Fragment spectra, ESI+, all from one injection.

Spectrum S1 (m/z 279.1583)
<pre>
57.0340 (187) C3H5O+
57.0704 (127) C4H9+
67.0546 (336) C5H7+
69.0701 (126) C5H9+
79.0544 (170) C6H7+
81.0700 (421) C6H9+ (C10H14O4 lost)
85.0649 (287) C5H9O+ (C11H14O3 lost)
91.0544 (173) C7H7+ (C9H16O4 lost)
93.0699 (241) C7H9+ (C9H14O4 lost)
95.0491 (308) C6H7O+ (C10H16O3 lost)
95.0855 (280) C7H11+ (C9H12O4 lost)
105.0699 (221) C8H9+ (C8H14O4 lost)
107.0855 (170) C8H11+ (C8H12O4 lost)
109.0649 (114) C7H9O+ (C9H14O3 lost)
109.1014 (110) C8H13+ (C8H10O4 lost)
113.0597 (999) C6H9O2+ (C10H14O2 lost)
117.0698 (126) C9H9+ (C7H14O4 lost)
119.0855 (137) C9H11+ (C7H12O4 lost)
121.1012 (187) C9H13+ (C7H10O4 lost)
131.0855 (122) C10H11+ (C6H12O4 lost)
133.1012 (115) C10H13+ (C6H10O4 lost)
135.1166 (113) C10H15+ (C6H8O4 lost)
145.1012 (219) C11H13+ (C5H10O4 lost)
147.1169 (210) C11H15+ (C5H8O4 lost)
159.1169 (215) C12H15+ (C4H8O4 lost)
169.1011 (143) C13H13+ (C3H10O4 lost)
187.1117 (148) C13H15O+ (C3H8O3 lost)
279.1589 (232) C16H23O4+ (precursor)
</pre>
The ion is C16H23O4+. RT = 177 s.
Candidates for C16H22O4 [M+H]+, with the chance of each: dimethyl tetradeca-2,4,6,8-tetraenedioate, COC(=O)C=CC=CC=CC=CCCCCC(=O)OC: 0.18; not listed: 0.82

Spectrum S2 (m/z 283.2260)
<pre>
57.0703 (999) C4H9+
67.0545 (673) C5H7+
69.0701 (233) C5H9+
71.0494 (377) C4H7O+
79.0544 (260) C6H7+
81.0700 (610) C6H9+
83.0856 (172) C6H11+
85.0648 (439) C5H9O+ (C12H22O2 lost)
89.0597 (333)
93.0699 (372) C7H9+ (C10H22O3 lost)
95.0855 (831) C7H11+ (C10H20O3 lost)
99.0440 (236) C5H7O2+ (C12H24O lost)
105.0698 (283) C8H9+ (C9H22O3 lost)
107.0855 (261) C8H11+ (C9H20O3 lost)
109.0648 (291) C7H9O+ (C10H22O2 lost)
109.1012 (297) C8H13+ (C9H18O3 lost)
111.0804 (436) C7H11O+ (C10H20O2 lost)
119.0855 (234) C9H11+ (C8H20O3 lost)
121.1011 (794) C9H13+ (C8H18O3 lost)
123.0804 (492) C8H11O+ (C9H20O2 lost)
127.1117 (429) C8H15O+ (C9H16O2 lost)
131.0856 (170) C10H11+ (C7H20O3 lost)
135.1167 (271) C10H15+ (C7H16O3 lost)
161.1325 (160)
169.1587 (681) C11H21O+ (C6H10O2 lost)
229.1951 (223) C17H25+ (3 H2O lost)
247.2054 (319) C17H27O+ (2 H2O lost)
265.2159 (379) C17H29O2+ (H2O lost)
</pre>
The ion is C17H31O3+. RT = 178 s

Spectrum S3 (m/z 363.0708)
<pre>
57.0703 (60)
81.0700 (59) C6H9+
95.0855 (58)
99.0440 (82) C5H7O2+
213.0545 (185) C13H9O3+ (C4H6O6 lost)
217.0497 (56) C12H9O4+ (C5H6O5 lost)
229.0494 (208) C13H9O4+ (C4H6O5 lost)
230.0564 (54)
231.0650 (544) C13H11O4+ (C4H4O5 lost)
239.0336 (72)
241.0494 (202) C14H9O4+ (C3H6O5 lost)
257.0442 (999) C14H9O5+ (C3H6O4 lost)
258.0504 (154)
259.0597 (348) C14H11O5+ (C3H4O4 lost)
269.0440 (53) C15H9O5+ (C2H6O4 lost)
273.0753 (146) C15H13O5+ (C2H2O4 lost)
275.0546 (162) C14H11O6+ (C3H4O3 lost)
285.0387 (334) C15H9O6+ (C2H6O3 lost)
287.0544 (385) C15H11O6+ (C2H4O3 lost)
291.2314 (59)
301.0698 (53) C16H13O6+ (CH2O3 lost)
303.0488 (637) C15H11O7+ (C2H4O2 lost)
304.0532 (64)
305.0610 (75)
313.0332 (78) C16H9O7+ (CH6O2 lost)
317.0657 (57) C16H13O7+ (CH2O2 lost)
331.0445 (232) C16H11O8+ (CH4O lost)
363.0705 (305) C17H15O9+ (precursor)
</pre>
Ion formula probably C17H15O9+. RT = 180 s

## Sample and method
Source given for the study: environmental samples
Instrument: Q Exactive
Preparation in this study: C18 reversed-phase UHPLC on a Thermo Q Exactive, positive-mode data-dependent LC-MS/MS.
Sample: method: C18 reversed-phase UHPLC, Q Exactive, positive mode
Dataset: EMP 500 Metabolomics
Accession: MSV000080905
